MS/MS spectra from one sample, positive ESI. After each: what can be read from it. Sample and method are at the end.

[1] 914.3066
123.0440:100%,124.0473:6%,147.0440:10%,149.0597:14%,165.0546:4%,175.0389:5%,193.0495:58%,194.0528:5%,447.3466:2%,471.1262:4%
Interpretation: Likely formula C22H24O10 ([2M+NH4]+, ion C44H52NO20+). Likely class: Organooxygen compounds. Another ion of the same compound would help confirm this. Confidence 0.90. Elutes at 2.6 min.
Peak formulas, by exact mass: 193.0495 C10H9O4+; 175.0389 C10H7O3+; 149.0597 C9H9O2+; 147.0440 C9H7O2+; 123.0440 C7H7O2+

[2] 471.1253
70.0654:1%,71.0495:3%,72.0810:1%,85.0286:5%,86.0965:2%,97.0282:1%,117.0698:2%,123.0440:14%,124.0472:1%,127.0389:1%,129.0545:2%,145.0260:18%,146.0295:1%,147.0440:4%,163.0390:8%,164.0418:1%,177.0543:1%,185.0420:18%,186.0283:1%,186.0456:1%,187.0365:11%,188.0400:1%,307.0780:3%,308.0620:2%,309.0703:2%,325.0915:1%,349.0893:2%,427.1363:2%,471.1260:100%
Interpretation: Composition C22H24NaO10+; not identified further. Confidence 0.99. Elutes at 2.6 min.
Peak formulas, by exact mass: 471.1260 C22H24NaO10+ (precursor); 427.1363 C21H24NaO8+ (CO2 lost); 349.0893 C15H18NaO8+ (C7H6O2 lost); 307.0780 C13H16NaO7+ (C9H8O3 lost); 187.0365 C9H8NaO3+; 185.0420 C6H10NaO5+; 163.0390 C9H7O3+; 147.0440 C9H7O2+; 145.0260 C7H6NaO2+; 129.0545 C6H9O3+; 123.0440 C7H7O2+; 117.0698 C9H9+; 97.0282 C5H5O2+; 85.0286 C4H5O2+; 71.0495 C4H7O+

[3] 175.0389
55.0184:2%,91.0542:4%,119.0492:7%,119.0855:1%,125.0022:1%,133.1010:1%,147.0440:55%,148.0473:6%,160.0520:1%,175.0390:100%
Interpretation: Composition C10H7O3+; not identified further. Confidence 1.00. Elutes at 2.6 min.
Peak formulas, by exact mass: 175.0390 C10H7O3+ (precursor); 147.0440 C9H7O2+ (CO lost); 119.0492 C8H7O+ (C2O2 lost); 91.0542 C7H7+ (C3O3 lost)

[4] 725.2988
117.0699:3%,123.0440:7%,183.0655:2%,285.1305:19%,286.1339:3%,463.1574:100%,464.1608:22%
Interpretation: No annotation. Elutes at 2.6 min.

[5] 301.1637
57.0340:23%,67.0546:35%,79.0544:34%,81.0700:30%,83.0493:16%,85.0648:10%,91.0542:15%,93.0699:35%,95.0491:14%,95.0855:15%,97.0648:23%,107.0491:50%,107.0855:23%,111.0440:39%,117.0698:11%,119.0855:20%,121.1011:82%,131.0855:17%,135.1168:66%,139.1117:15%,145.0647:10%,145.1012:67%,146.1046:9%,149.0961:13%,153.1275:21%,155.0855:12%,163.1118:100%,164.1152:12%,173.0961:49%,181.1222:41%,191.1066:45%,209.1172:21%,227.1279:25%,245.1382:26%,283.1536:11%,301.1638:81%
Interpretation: Composition C15H25O6+; not identified further. Confidence 0.99. Elutes at 2.6 min.
Peak formulas, by exact mass: 301.1638 C15H25O6+ (precursor); 283.1536 C15H23O5+ (H2O lost); 245.1382 C12H21O5+ (C3H4O lost); 227.1279 C12H19O4+ (C3H6O2 lost); 209.1172 C12H17O3+ (C3H8O3 lost); 191.1066 C12H15O2+ (C3H10O4 lost); 181.1222 C11H17O2+ (C4H8O4 lost); 173.0961 C12H13O+ (C3H12O5 lost); 163.1118 C11H15O+ (C4H10O5 lost); 155.0855 C12H11+ (C3H14O6 lost); 153.1275 C10H17O+ (C5H8O5 lost); 149.0961 C10H13O+ (C5H12O5 lost); 145.1012 C11H13+ (C4H12O6 lost); 145.0647 C10H9O+ (C5H16O5 lost); 139.1117 C9H15O+ (C6H10O5 lost); 135.1168 C10H15+ (C5H10O6 lost); 131.0855 C10H11+ (C5H14O6 lost); 121.1011 C9H13+ (C6H12O6 lost); 119.0855 C9H11+ (C6H14O6 lost); 117.0698 C9H9+ (C6H16O6 lost); 111.0440 C6H7O2+ (C9H18O4 lost); 107.0855 C8H11+ (C7H14O6 lost); 107.0491 C7H7O+ (C8H18O5 lost); 97.0648 C6H9O+; 95.0855 C7H11+; 95.0491 C6H7O+; 93.0699 C7H9+; 91.0542 C7H7+; 85.0648 C5H9O+; 83.0493 C5H7O+; 81.0700 C6H9+; 79.0544 C6H7+; 67.0546 C5H7+; 57.0340 C3H5O+

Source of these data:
Organism: Mus musculus
Mass spectrometer: Q Exactive
Sample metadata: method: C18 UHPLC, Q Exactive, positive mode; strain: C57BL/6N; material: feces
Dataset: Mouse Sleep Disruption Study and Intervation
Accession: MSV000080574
